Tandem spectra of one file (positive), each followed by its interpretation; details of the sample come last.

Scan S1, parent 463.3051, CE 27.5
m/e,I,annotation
91.0547,999,C7H7+
105.0701,952,C8H9+
67.0549,883,C5H7+
81.0704,860,C6H9+
445.2944,776,C27H41O5+ (loss of H2O)
131.0855,753,C10H11+
93.0703,749,C7H9+
79.0548,713,C6H7+
371.2577,640,C24H35O3+ (loss of C3H8O3)
119.0857,595,C9H11+
389.2684,585,C24H37O4+ (loss of C3H6O2)
95.0860,580,C7H11+
353.2470,539,
463.3054,512,C27H43O6+ (precursor)
117.0700,503,C9H9+
145.1010,468,C11H13+
107.0858,343,C8H11+
55.0550,322,C4H7+
133.1011,322,C10H13+
143.0854,311,C11H11+
69.0706,309,C5H9+
129.0699,297,C10H9+
121.1013,238,C9H13+
157.1011,229,C12H13+
343.2626,218,
159.1166,183,C12H15+
155.0855,172,C12H11+
169.1013,170,C13H13+
171.1165,166,C13H15+
335.2360,159,
83.0860,142,C6H11+
109.1015,141,C8H13+
95.0496,128,C6H7O+
183.1173,124,C14H15+
135.1168,122,C10H15+
97.0650,121,C6H9O+
Composition C27H43O6+; not identified further. Confidence 0.93.

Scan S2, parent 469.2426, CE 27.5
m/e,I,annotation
81.0706,999,C6H9+
275.2003,644,C18H27O2+
67.0549,636,C5H7+
91.0547,619,C7H7+
105.0702,559,C8H9+
119.0855,445,C9H11+
79.0548,441,C6H7+
95.0861,431,C7H11+
93.0702,420,C7H9+
433.2236,417,C24H33O7+ (loss of 2 H2O)
109.0652,394,C7H9O+
83.0862,385,C6H11+
147.1169,340,C11H15+
55.0551,318,C4H7+
257.1900,307,C18H25O+
145.1012,289,C11H13+
131.0858,287,C10H11+
107.0858,223,C8H11+
451.2337,223,C24H35O8+ (loss of H2O)
165.1275,215,C11H17O+
121.1013,207,C9H13+
95.0135,199,C5H3O2+
133.1006,199,C10H13+
117.0696,182,C9H9+
Composition C24H37O9+; not identified further. Confidence 0.95.

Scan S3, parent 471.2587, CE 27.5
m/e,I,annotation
277.2162,999,C18H29O2+
81.0705,495,C6H9+
165.1276,393,C11H17O+
435.2380,347,C24H35O7+ (loss of 2 H2O)
93.0703,334,C7H9+
67.0550,325,C5H7+
79.0550,297,C6H7+
55.0550,291,C4H7+
91.0546,267,C7H7+
113.0963,263,C7H13O+
95.0859,258,C7H11+
85.1019,247,C6H13+
111.0807,237,C7H11O+
105.0702,225,C8H9+
119.0859,219,C9H11+
55.0187,212,C3H3O+
121.1013,172,C9H13+
295.2263,170,
133.1013,167,C10H13+
147.1171,164,C11H15+
83.0860,157,C6H11+
95.0133,126,C5H3O2+
95.0495,123,C6H7O+
69.0705,121,C5H9+
149.0961,121,C10H13O+
109.1014,116,C8H13+
107.0859,114,C8H11+
259.2052,114,C18H27O+
141.0181,95,C6H5O4+
57.0708,90,C4H9+
97.0651,88,C6H9O+
249.2211,86,C17H29O+
453.2487,86,C24H37O8+ (loss of H2O)
129.0699,84,C10H9+
83.0496,83,C5H7O+
109.0652,80,C7H9O+
Composition C24H39O9+; not identified further. Confidence 0.93.

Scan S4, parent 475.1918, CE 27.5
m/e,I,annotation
85.0290,999,C4H5O2+
145.0495,543,C6H9O4+
127.0390,259,C6H7O3+
97.0288,226,C5H5O2+
163.0599,189,C6H11O5+
69.0342,164,C4H5O+
61.0292,113,C2H5O2+
109.0288,94,C6H5O2+
70.0659,93,
91.0394,66,C3H7O3+
81.0341,57,C5H5O+
86.0970,55,
57.0343,51,C3H5O+
71.0501,48,C4H7O+
73.0289,47,C3H5O2+
337.0705,46,
99.0447,37,C5H7O2+
355.0829,37,
84.0813,34,
107.0495,33,C7H7O+
121.0288,33,
55.0185,29,C3H3O+
72.0814,27,
325.0700,25,
307.0587,24,
91.0546,23,
87.0445,22,C4H7O2+
457.1090,21,
166.0861,20,
379.0789,20,
Neutral formula C20H27NO11 ([M+NH4]+); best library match amygdalin, SMILES N#CC(OC1OC(COC2OC(CO)C(O)C(O)C2O)C(O)C(O)C1O)c1ccccc1. Isomers are not excluded. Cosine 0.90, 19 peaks.

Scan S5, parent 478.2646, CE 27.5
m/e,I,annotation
177.1637,999,C13H21+
121.1014,795,C9H13+
85.0290,550,C4H5O2+
107.0858,492,C8H11+
95.0859,418,C7H11+
127.0390,325,C6H7O3+
105.0186,323,C3H5O4+
87.0082,243,C3H3O3+
93.0703,214,C7H9+
69.0342,206,C4H5O+
195.1742,199,C13H23O+
97.0288,191,C5H5O2+
109.0286,172,C6H5O2+
81.0340,162,C5H5O+
145.0494,162,C6H9O4+
135.1169,157,C10H15+
69.0706,143,C5H9+
81.0705,140,C6H9+
285.1226,133,
267.1123,110,
109.1015,109,C8H13+
137.1325,108,C10H17+
83.0861,106,C6H11+
79.0548,93,C6H7+
99.0444,91,C5H7O2+
159.0288,87,C6H7O5+
231.0503,81,C9H11O7+
67.0549,79,C5H7+
55.0550,77,C4H7+
149.1326,66,C11H17+
105.0705,59,C8H9+
55.0186,52,C3H3O+
91.0546,50,C7H7+
53.0393,49,C4H5+
73.0290,48,C3H5O2+
97.1016,48,C7H13+
C22H40NO10+; most likely C22H36O10 as [M+NH4]+. No structure assigned. Confidence 0.98.

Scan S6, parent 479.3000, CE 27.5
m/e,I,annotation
81.0705,999,C6H9+
91.0547,881,C7H7+
67.0550,858,C5H7+
93.0703,702,C7H9+
105.0702,690,C8H9+
131.0855,689,C10H11+
79.0548,679,C6H7+
55.0551,554,C4H7+
129.0699,521,C10H9+
369.2424,506,C24H33O3+
95.0861,495,C7H11+
351.2314,458,
117.0702,428,C9H9+
119.0856,412,C9H11+
461.2896,406,C27H41O6+ (loss of H2O)
143.0855,378,C11H11+
69.0706,370,C5H9+
387.2525,359,
107.0858,326,C8H11+
83.0861,315,C6H11+
155.0856,284,C12H11+
145.1011,266,C11H13+
133.1012,258,C10H13+
121.1012,252,C9H13+
95.0496,246,C6H7O+
157.1014,230,C12H13+
443.2794,226,C27H39O5+ (loss of 2 H2O)
333.2208,207,
159.1164,198,C12H15+
97.1014,186,C7H13+
169.1012,185,C13H13+
107.0495,181,C7H7O+
147.1169,171,C11H15+
125.0964,167,C8H13O+
109.0651,165,C7H9O+
195.1170,153,C15H15+
Composition C27H43O7+; not identified further. Confidence 0.98.

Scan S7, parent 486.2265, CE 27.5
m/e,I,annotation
179.0485,999,C5H11N2O3S+
95.0860,961,C7H11+
109.1015,671,C8H13+
76.0222,665,C2H6NS+
179.1430,583,C12H19O+
67.0550,579,C5H7+
81.0705,559,C6H9+
151.1481,450,C11H19+
162.0218,433,C5H8NO3S+
119.0855,290,C9H11+
84.0450,289,C4H6NO+
93.0703,283,C7H9+
339.1732,250,
116.0169,242,C4H6NOS+
79.0549,233,C6H7+
105.0702,204,C8H9+
161.1328,198,C12H17+
58.9959,188,C2H3S+
55.0550,185,C4H7+
91.0547,167,C7H7+
411.1947,158,C20H31N2O5S+ (loss of C2H5NO2)
69.0705,152,C5H9+
233.0590,139,C8H13N2O4S+
107.0859,121,C8H11+
95.0496,111,C6H7O+
144.0113,111,C5H6NO2S+
133.1014,107,C10H13+
137.0961,103,C9H13O+
83.0861,100,C6H11+
70.0659,96,C4H8N+
121.1014,94,C9H13+
59.0500,89,C3H7O+
81.0342,87,C5H5O+
468.2188,86,
308.0907,83,
109.0650,81,C7H9O+
C22H36N3O7S+; most likely C22H35N3O7S as [M+H]+. No structure assigned. Confidence 0.90.
Candidates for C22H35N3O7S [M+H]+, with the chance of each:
CCCCCCCC=CC=CC(=O)NC(CCC(=O)NC(CS)C(=O)NCC(=O)O)C(=O)O (in silico): 0.11
CCCCCC=CC=CC(CC=O)SCC(NC(=O)CCC(N)C(=O)O)C(=O)NCC(=O)O (in silico): 0.03
not listed: 0.86

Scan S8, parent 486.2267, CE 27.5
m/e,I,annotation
179.0484,999,C5H11N2O3S+
76.0222,646,C2H6NS+
95.0860,490,C7H11+
179.1430,465,C12H19O+
162.0219,444,C5H8NO3S+
67.0550,431,C5H7+
109.1015,367,C8H13+
151.1481,289,C11H19+
81.0705,266,C6H9+
116.0167,248,C4H6NOS+
411.1947,244,C20H31N2O5S+ (loss of C2H5NO2)
339.1738,230,C17H27N2O3S+
84.0449,217,C4H6NO+
233.0590,196,C8H13N2O4S+
93.0704,143,C7H9+
58.9958,137,C2H3S+
119.0856,137,C9H11+
105.0703,131,C8H9+
144.0114,123,C5H6NO2S+
55.0551,121,C4H7+
79.0549,116,C6H7+
161.1324,111,C12H17+
91.0548,98,C7H7+
308.0909,91,C10H18N3O6S+
107.0859,89,C8H11+
121.1014,89,C9H13+
69.0706,80,C5H9+
486.2304,73,C22H36N3O7S+ (precursor)
468.2168,70,C22H34N3O6S+ (loss of H2O)
123.0803,65,C8H11O+
130.0496,61,C5H8NO3+
109.0651,60,C7H9O+
142.0319,58,C6H8NOS+
133.1012,57,C10H13+
83.0610,56,C4H7N2+
129.0652,56,C5H9N2O2+
C22H36N3O7S+; most likely C22H35N3O7S as [M+H]+. No structure assigned. Confidence 0.90.
Candidates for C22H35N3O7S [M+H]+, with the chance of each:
CCCCCCCC=CC=CC(=O)NC(CCC(=O)NC(CS)C(=O)NCC(=O)O)C(=O)O (in silico): 0.11
CCCCCC=CC=CC(CC=O)SCC(NC(=O)CCC(N)C(=O)O)C(=O)NCC(=O)O (in silico): 0.03
not listed: 0.86

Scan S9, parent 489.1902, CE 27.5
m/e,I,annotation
137.0596,999,C8H9O2+
187.0752,430,C12H11O2+
175.0752,385,C11H11O2+
489.1906,184,C29H29O7+ (precursor)
161.0596,160,C10H9O2+
309.1115,160,
335.1284,160,C21H19O4+
285.1118,155,C17H17O4+
159.0805,136,C11H11O+
459.1802,131,C28H27O6+ (loss of CH2O)
471.1796,119,
297.1113,116,
91.0546,114,C7H7+
283.0965,114,C17H15O4+
122.0363,95,
172.0517,94,
303.1010,91,
249.0906,76,C17H13O2+
129.0699,71,C10H9+
277.0851,71,
105.0701,68,C8H9+
281.1172,66,C18H17O3+
147.0802,60,C10H11O+
265.0849,57,
69.8824,56,
133.0283,54,C8H5O2+
347.1312,54,
107.0493,51,C7H7O+
275.1064,51,C19H15O2+
131.0491,50,C9H7O+
177.0909,50,C11H13O2+
291.1010,50,
151.0754,49,C9H11O2+
253.0854,48,
321.1125,48,C20H17O4+
427.1520,48,
Composition C29H29O7+; not identified further. Confidence 0.99.

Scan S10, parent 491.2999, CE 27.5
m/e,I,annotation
147.0439,999,C9H7O2+
119.0493,200,C8H7O+
327.2525,143,
165.0546,141,C9H9O3+
91.0547,93,C7H7+
81.0704,92,C6H9+
95.0860,88,C7H11+
69.0706,84,C5H9+
67.0550,80,C5H7+
55.0551,64,C4H7+
83.0861,48,C6H11+
109.1015,36,
79.0549,34,
93.0703,33,
97.1016,32,
135.1169,31,
235.2054,31,
121.1012,30,
57.0344,26,
217.1949,24,
107.0858,22,
148.0470,22,
105.0703,20,
309.2421,20,
Composition C28H43O7+; not identified further. Confidence 0.98.

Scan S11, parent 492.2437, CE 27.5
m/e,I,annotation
209.1535,999,C13H21O2+
294.2425,303,C18H32NO2+
167.1429,294,C11H19O+
151.1116,253,C10H15O+
55.0550,199,C4H7+
83.0497,182,C5H7O+
85.0290,181,C4H5O2+
94.0657,168,
107.0859,151,C8H11+
227.1640,147,C13H23O3+
81.0705,135,C6H9+
312.2538,135,C18H34NO3+
109.1015,134,C8H13+
133.1013,134,C10H13+
83.0861,131,C6H11+
93.0703,127,C7H9+
121.1012,123,C9H13+
67.0550,122,C5H7+
70.0075,102,
95.0859,102,C7H11+
79.0549,95,C6H7+
191.1428,94,C13H19O+
91.0550,92,C7H7+
105.0704,91,C8H9+
70.0659,88,
69.0342,78,C4H5O+
276.2332,72,C18H30NO+
96.0811,68,
474.3059,68,
97.0288,67,C5H5O2+
127.0392,64,C6H7O3+
105.0185,63,C3H5O4+
109.0651,63,C7H9O+
149.1328,63,C11H17+
173.1323,63,C13H17+
95.0494,62,C6H7O+
Composition C22H38NO11+; not identified further. Confidence 0.99.

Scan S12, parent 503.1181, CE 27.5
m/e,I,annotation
279.0649,999,C17H11O4+
297.0755,568,C17H13O5+
251.0701,367,C16H11O3+
383.0757,333,
267.0649,170,C16H11O4+
167.0339,89,C8H7O4+
503.1179,80,C24H23O12+ (precursor)
268.0725,77,
223.0752,48,C15H11O2+
321.0753,46,
255.0650,45,C15H11O4+
85.0290,37,
149.0232,36,
87.0082,29,
293.0807,29,
399.1071,27,
363.0868,25,
127.0391,24,
177.0177,24,
105.0337,23,
280.0691,20,
C24H23O12+; most likely C24H22O12 as [M+H]+. No structure assigned. Confidence 0.99.

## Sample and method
Source given for the study: Passiflora edulis
Instrument: Q Exactive
Dataset: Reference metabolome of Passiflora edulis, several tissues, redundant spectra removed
